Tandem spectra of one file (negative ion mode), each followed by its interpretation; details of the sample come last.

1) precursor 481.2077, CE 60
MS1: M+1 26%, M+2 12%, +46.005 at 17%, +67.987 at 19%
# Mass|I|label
68.996|157|
112.986|62|
122.038|65|
123.045|999|C7H7O2-
153.056|590|C8H9O3-
-> Ion formula C24H33O10-; adduct and structure open. (p = 0.99). Retention 7.0 min.

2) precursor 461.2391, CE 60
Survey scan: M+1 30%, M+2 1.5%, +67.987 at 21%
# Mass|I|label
59.014|999|C2H3O2-
68.996|75|
71.014|529|C3H3O2-
73.029|155|C3H5O2-
83.050|115|C5H7O-
85.030|147|C4H5O2-
89.024|189|C3H5O3-
100.934|80|
101.024|209|C4H5O3-
113.024|140|C5H5O3-
119.035|136|C4H7O4-
133.051|46|C5H9O4-
151.061|198|C5H11O5-
151.113|121|C10H15O-
165.092|705|C10H13O2-
179.056|99|C6H11O6-
179.108|362|C11H15O2-
202.196|42|
207.103|235|C12H15O3-
313.114|79|C11H21O10- loss of C11H16
348.722|58|
453.397|42|
-> Ion formula probably C22H37O10-. (p = 0.84). Retention 7.0 min.

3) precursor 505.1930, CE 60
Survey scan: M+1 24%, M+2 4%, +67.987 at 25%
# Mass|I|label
59.014|999|C2H3O2-
69.035|48|C4H5O-
71.014|644|C3H3O2-
73.030|204|C3H5O2-
85.030|72|C4H5O2-
89.025|873|C3H5O3-
97.030|105|C5H5O2-
99.009|173|C4H3O3-
101.025|224|C4H5O3-
125.024|280|C6H5O3-
131.035|123|C5H7O4-
149.046|249|C5H9O5-
165.092|905|C10H13O2-
177.019|114|C9H5O4-
191.056|106|C7H11O6-
207.102|49|C12H15O3-
233.067|167|C9H13O7-
293.089|114|C11H17O9-
-> C22H33O13-; most likely C21H32O11 as [M+HCOO]-. No structure assigned. (p = 0.98). Retention 7.0 min.
Chance of each structure for C21H32O11 [M+HCOO]-: C=C(C)C1CC=C(C(=O)OC2OC(COC3OCC(O)C(O)C3O)C(O)C(O)C2O)CC1 20% | CC1(C)C2CC=C(C(=O)OC3OC(COC4OCC(O)C(O)C4O)C(O)C(O)C3O)C1C2 6% | CC(CCc1ccc(O)cc1)OC1OC(COC2OCC(O)C(O)C2O)C(O)C(O)C1O 5% | other 69%

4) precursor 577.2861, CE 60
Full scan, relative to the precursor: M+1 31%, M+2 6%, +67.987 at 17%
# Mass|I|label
55.019|54|C3H3O-
57.035|58|C3H5O-
59.014|490|C2H3O2-
68.996|232|
71.014|779|C3H3O2-
73.030|291|C3H5O2-
78.959|78|
83.014|120|C4H3O2-
85.030|401|C4H5O2-
89.025|130|C3H5O3-
95.014|53|C5H3O2-
99.009|111|C4H3O3-
101.024|578|C4H5O3-
112.986|123|
113.025|339|C5H5O3-
125.024|42|C6H5O3-
131.035|134|C5H7O4-
143.035|66|C6H7O4-
159.030|133|C6H7O5-
161.046|999|C6H9O5-
399.239|583|C21H35O7- loss of C6H10O6
531.285|57|
-> Ion formula C27H45O13-; adduct and structure open. (p = 1.00). Retention 6.7 min.

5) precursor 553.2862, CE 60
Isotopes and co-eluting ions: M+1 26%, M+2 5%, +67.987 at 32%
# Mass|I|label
55.019|43|C3H3O-
57.035|45|C3H5O-
59.014|571|C2H3O2-
71.014|655|C3H3O2-
73.030|307|C3H5O2-
83.014|122|C4H3O2-
85.030|279|C4H5O2-
87.009|42|
89.025|155|C3H5O3-
95.014|59|C5H3O2-
99.009|109|C4H3O3-
101.024|417|C4H5O3-
113.025|185|C5H5O3-
125.024|45|
159.030|52|
161.046|319|
375.239|840|C19H35O7- loss of C6H10O6
507.281|999|C24H43O11- loss of CH2O2
-> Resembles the [M+HCOO]- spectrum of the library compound (CC(O)C=CC1C(C)CC(OC2OC(COC3OCC(O)(CO)C3O)C(O)C(O)C2O)CC1(C)C, m/z 551.2709); the precursor differs by +H2. So [M+HCOO]- of C24H44O11. The formula is firmer than the structure. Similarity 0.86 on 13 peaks. Retention 6.9 min.

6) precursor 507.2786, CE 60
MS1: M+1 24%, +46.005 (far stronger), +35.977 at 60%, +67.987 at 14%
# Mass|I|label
55.019|79|C3H3O-
59.014|999|C2H3O2-
68.996|170|
71.014|766|C3H3O2-
73.030|309|C3H5O2-
85.030|209|C4H5O2-
89.025|457|C3H5O3-
99.009|132|C4H3O3-
100.934|193|
101.024|451|C4H5O3-
113.025|185|C5H5O3-
125.025|136|C6H5O3-
131.035|84|C5H7O4-
149.046|102|C5H9O5-
161.046|159|C6H9O5-
165.092|308|C10H13O2-
166.095|140|
167.109|149|C10H15O2-
179.107|81|
233.067|109|C9H13O7-
375.239|258|C19H35O7- loss of C5H8O4
507.282|159|precursor
-> C24H43O11-; most likely C24H44O11 as [M-H]-. No structure assigned. (p = 0.95). Retention 7.0 min.

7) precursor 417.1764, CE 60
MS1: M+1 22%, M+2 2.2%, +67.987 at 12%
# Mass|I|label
59.014|360|C2H3O2-
69.035|72|C4H5O-
71.014|273|C3H3O2-
73.029|60|C3H5O2-
85.030|104|C4H5O2-
87.009|44|C3H3O3-
89.025|999|C3H5O3-
101.024|76|C4H5O3-
113.025|59|C5H5O3-
127.077|44|C7H11O2-
139.113|56|C9H15O-
183.103|151|C10H15O3-
197.119|51|C11H17O3-
207.103|44|C12H15O3-
225.113|98|C12H17O4- loss of C7H12O6
233.067|110|C9H13O7- loss of C10H16O3
251.078|739|C9H15O8- loss of C10H14O2
417.177|325|precursor
-> C19H29O10-; most likely C19H30O10 as [M-H]-. No structure assigned. (p = 0.82). Retention 6.7 min.

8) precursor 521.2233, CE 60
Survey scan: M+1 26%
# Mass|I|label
59.014|867|C2H3O2-
71.014|360|C3H3O2-
73.030|259|C3H5O2-
83.014|60|C4H3O2-
85.030|112|C4H5O2-
89.025|999|C3H5O3-
101.024|127|C4H5O3-
113.025|70|C5H5O3-
227.129|118|C12H19O4-
233.067|145|C9H13O7-
251.077|656|C9H15O8-
269.139|77|C14H21O5-
287.150|163|C14H23O6-
293.088|485|C11H17O9-
443.196|47|
461.203|54|C21H33O11- loss of C2H4O2
503.213|94|C23H35O12- loss of H2O
521.224|218|precursor
-> Ion formula C23H37O13-; adduct and structure open. (p = 0.93). Retention 6.7 min.

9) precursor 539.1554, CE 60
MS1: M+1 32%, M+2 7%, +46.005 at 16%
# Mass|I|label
59.014|94|C2H3O2-
71.014|111|C3H3O2-
81.035|72|C5H5O-
91.019|79|
107.014|115|
107.050|80|C7H7O-
108.022|250|C6H4O2-•
109.029|73|C6H5O2-
117.035|101|C8H5O-
123.045|149|C7H7O2-
143.050|495|C10H7O-
145.029|64|C9H5O2-
152.012|97|
153.019|70|C7H5O4-
157.066|60|C11H9O-
159.082|85|C11H11O-
167.035|402|C8H7O4-
185.061|347|C12H9O2-
227.072|999|C14H11O3-
296.055|63|
297.061|84|C13H13O8-
311.078|868|C14H15O8-
-> Ion formula C28H27O11-; adduct and structure open. (p = 0.99). Retention 7.0 min.

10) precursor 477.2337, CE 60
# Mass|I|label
57.035|54|C3H5O-
59.014|999|C2H3O2-
71.014|167|C3H3O2-
73.030|82|C3H5O2-
85.029|75|C4H5O2-
89.025|483|C3H5O3-
101.024|78|C4H5O3-
139.113|147|C9H15O-
181.123|68|C11H17O2-
183.103|144|C10H15O3-
207.087|67|C8H15O6-
225.113|103|C12H17O4-
225.150|48|C13H21O3-
227.129|215|C12H19O4-
233.067|55|C9H13O7-
243.124|226|C12H19O5-
251.077|95|C9H15O8-
285.135|50|C14H21O6- loss of C8H16O5
417.177|298|C19H29O10- loss of C3H8O
459.180|55|
-> Ion formula C22H37O11-; adduct and structure open. (p = 0.98). Retention 6.8 min.

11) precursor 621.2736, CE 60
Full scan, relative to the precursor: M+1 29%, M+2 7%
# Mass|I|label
68.996|999|CH2NaO2-
112.986|551|C2H2NaO4-
-> Ion formula C26H46NaO15-; adduct and structure open. Another ion of the same compound would help confirm this. (p = 0.98). Retention 6.9 min.

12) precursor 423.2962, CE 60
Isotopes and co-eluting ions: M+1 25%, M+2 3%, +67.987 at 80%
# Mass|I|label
57.035|143|C3H5O-
143.108|44|C8H15O2-
187.134|53|C10H19O3-
231.161|54|C12H23O4- loss of C9H20O4
359.281|54|C20H39O5- loss of CH2O2 + H2O
377.291|999|C20H41O6- loss of CH2O2
416.165|40|
-> Ion formula C21H43O8-; adduct and structure open. (p = 1.00). Retention 6.8 min.

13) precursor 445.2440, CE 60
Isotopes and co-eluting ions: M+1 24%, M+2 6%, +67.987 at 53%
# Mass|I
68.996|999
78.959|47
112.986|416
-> Unknown. Retention 6.7 min.

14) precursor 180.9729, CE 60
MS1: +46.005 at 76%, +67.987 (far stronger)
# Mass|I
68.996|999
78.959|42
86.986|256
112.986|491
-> No confident match or formula. Retention 6.9 min.

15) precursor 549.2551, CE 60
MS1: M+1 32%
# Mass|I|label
59.014|999|C2H3O2-
68.996|128|
71.014|284|C3H3O2-
73.030|273|C3H5O2-
85.029|151|C4H5O2-
89.025|187|C3H5O3-
101.024|234|C4H5O3-
113.025|110|C5H5O3-
119.035|56|C4H7O4-
123.045|455|C7H7O2-
135.066|117|C5H11O4-
153.056|377|C8H9O3-
165.129|158|C11H17O-
207.138|89|C13H19O2-
209.118|141|C12H17O3-
227.129|105|C12H19O4-
279.110|129|C11H19O8-
297.119|253|C11H21O9-
372.121|56|
387.146|204|
531.246|85|C25H39O12- loss of H2O
549.255|121|precursor
-> Ion formula C25H41O13-; adduct and structure open. (p = 0.99). Retention 6.9 min.

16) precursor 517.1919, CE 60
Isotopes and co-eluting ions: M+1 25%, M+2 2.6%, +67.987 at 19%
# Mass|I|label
57.034|43|C3H5O-
59.014|999|C2H3O2-
68.996|283|
71.014|355|C3H3O2-
73.030|234|C3H5O2-
83.014|73|C4H3O2-
85.030|150|C4H5O2-
89.024|128|C3H5O3-
101.024|239|C4H5O3-
112.986|95|
113.024|201|C5H5O3-
119.035|54|C4H7O4-
119.050|274|C8H7O-
139.040|64|C7H7O3-
161.045|72|C6H9O5-
207.103|44|C12H15O3-
267.109|46|C10H19O8-
281.103|328|C14H17O6-
299.114|63|C14H19O7-
-> Ion formula C23H33O13-; adduct and structure open. (p = 0.92). Retention 6.8 min.

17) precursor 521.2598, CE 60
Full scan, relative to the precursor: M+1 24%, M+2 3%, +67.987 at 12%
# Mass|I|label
59.014|999|C2H3O2-
71.014|119|C3H3O2-
73.029|46|C3H5O2-
85.030|65|C4H5O2-
101.024|71|C4H5O3-
209.119|51|C12H17O3-
225.150|67|C13H21O3-
227.129|277|C12H19O4-
251.114|90|C10H19O7-
503.250|57|C24H39O11- loss of H2O
521.260|89|precursor
-> C24H41O12-; most likely C24H42O12 as [M-H]-. No structure assigned. (p = 0.98). Retention 6.8 min.

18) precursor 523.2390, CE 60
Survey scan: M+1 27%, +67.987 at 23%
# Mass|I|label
59.014|999|C2H3O2-
68.996|214|
71.014|541|C3H3O2-
73.030|358|C3H5O2-
83.014|160|C4H3O2-
85.030|267|C4H5O2-
87.009|82|C3H3O3-
89.024|293|C3H5O3-
101.024|666|C4H5O3-
103.040|124|C4H7O3-
112.985|111|
113.025|153|C5H5O3-
119.035|174|C4H7O4-
125.024|87|C6H5O3-
143.035|140|C6H7O4-
145.050|87|C6H9O4-
161.046|262|C6H9O5-
163.061|422|C6H11O5-
205.072|216|C8H13O6-
247.081|94|
331.176|297|C16H27O7- loss of C7H12O6
477.232|92|
-> Ion formula C23H39O13-; adduct and structure open. (p = 1.00). Retention 6.8 min.

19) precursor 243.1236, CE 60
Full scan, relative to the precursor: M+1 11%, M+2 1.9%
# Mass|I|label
57.034|49|C3H5O- loss of C9H14O4
59.014|999|C2H3O2- loss of C10H16O3
73.029|47|C3H5O2- loss of C9H14O3
118.966|221|
139.113|519|C9H15O- loss of C3H4O4
146.961|204|
174.956|140|
181.123|244|C11H17O2- loss of CH2O3
183.103|670|C10H15O3- loss of C2H4O2
199.134|91|C11H19O3- loss of CO2
225.113|152|C12H17O4- loss of H2O
243.124|442|precursor
-> Ion formula C12H19O5-; adduct and structure open. (p = 1.00). Retention 6.7 min.

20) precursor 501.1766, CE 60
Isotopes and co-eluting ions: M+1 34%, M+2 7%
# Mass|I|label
57.035|129|C3H5O-
68.996|212|
112.986|90|
117.035|782|C8H5O-
119.050|75|C8H7O-
121.030|68|C7H5O2-
145.030|999|C9H5O2-
163.040|95|C9H7O3-
193.087|55|C11H13O3-
307.082|128|
-> C26H29O10-; most likely C26H30O10 as [M-H]-. No structure assigned. (p = 0.98). Retention 6.8 min.

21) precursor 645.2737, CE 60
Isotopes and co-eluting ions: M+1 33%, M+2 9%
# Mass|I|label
68.996|999|CH2NaO2-
78.959|42|
112.986|693|C2H2NaO4-
-> Ion formula C28H46NaO15-; adduct and structure open. Another ion of the same compound would help confirm this. (p = 0.97). Retention 6.8 min.

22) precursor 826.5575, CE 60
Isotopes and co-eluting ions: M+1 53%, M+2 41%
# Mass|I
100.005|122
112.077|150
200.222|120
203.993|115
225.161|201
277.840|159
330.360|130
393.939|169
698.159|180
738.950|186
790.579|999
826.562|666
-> No confident match or formula. Retention 6.8 min.

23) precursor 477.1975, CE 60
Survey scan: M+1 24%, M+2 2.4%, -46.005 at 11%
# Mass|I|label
57.035|56|C3H5O-
59.014|994|C2H3O2-
68.996|68|
71.014|244|C3H3O2-
73.030|122|C3H5O2-
85.030|118|C4H5O2-
89.025|999|C3H5O3-
101.024|103|C4H5O3-
139.113|256|C9H15O-
181.124|135|C11H17O2-
183.103|366|C10H15O3-
225.114|321|C12H17O4-
227.129|76|C12H19O4-
233.067|120|C9H13O7-
243.124|537|C12H19O5-
251.078|105|C9H15O8-
285.135|183|C14H21O6- loss of C7H12O6
345.156|87|C16H25O8- loss of C5H8O4
415.198|78|C20H31O9- loss of CH2O3
417.177|644|C19H29O10- loss of C2H4O2
459.186|214|
477.196|540|precursor
-> Ion formula C21H33O12-; adduct and structure open. (p = 0.97). Retention 6.8 min.

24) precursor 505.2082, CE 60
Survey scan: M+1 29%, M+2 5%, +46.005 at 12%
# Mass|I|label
93.035|111|C6H5O-
100.934|80|
109.030|71|C6H5O2-
121.030|336|C7H5O2-
122.037|160|C7H6O2-•
123.045|100|C7H7O2-
161.061|88|C10H9O2-
191.071|62|C11H11O3-
328.132|200|C19H20O5-•
343.155|999|C20H23O5- loss of C6H10O5
-> C26H33O10-; most likely C26H34O10 as [M-H]-. No structure assigned. (p = 0.96). Retention 6.7 min.
Chance of each structure for C26H34O10 [M-H]-: COc1cc(CC2COCC2Cc2ccc(OC3OC(CO)C(O)C(O)C3O)c(OC)c2)ccc1O (in silico) 13% | other 87%

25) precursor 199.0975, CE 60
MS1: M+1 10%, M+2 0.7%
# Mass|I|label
73.030|56|C3H5O2- loss of C7H10O2
114.952|57|
137.097|65|C9H13O- loss of CH2O3
155.108|999|C9H15O2- loss of CO2
-> C10H15O4-; most likely C10H16O4 as [M-H]-. No structure assigned. (p = 0.99). Retention 6.7 min.
Chance of each structure for C10H16O4 [M-H]-: 2,7-dimethyloct-4-enedioic acid, CC(CC=CCC(C)C(=O)O)C(=O)O 19% | 2,6R-Dimethyl-2E-octen-1,8-dioic acid, CC(=CCCC(C)CC(=O)O)C(=O)O 6% | 2,4,6-trimethylhept-2-enedioic acid, CC(=CC(C)CC(C)C(=O)O)C(=O)O 3% | other 72%

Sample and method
Sample origin: Quercus ilex
Instrument: Thermo Q Exactive Orbitrap
Run details: method: negative mode; material: leaf; treatment: control (watered, not inoculated); time: day 12; chromatography: Reversed phase; ACQUITY UPLC BEH C18 (100 x 2.1mm,1.7um)
Project: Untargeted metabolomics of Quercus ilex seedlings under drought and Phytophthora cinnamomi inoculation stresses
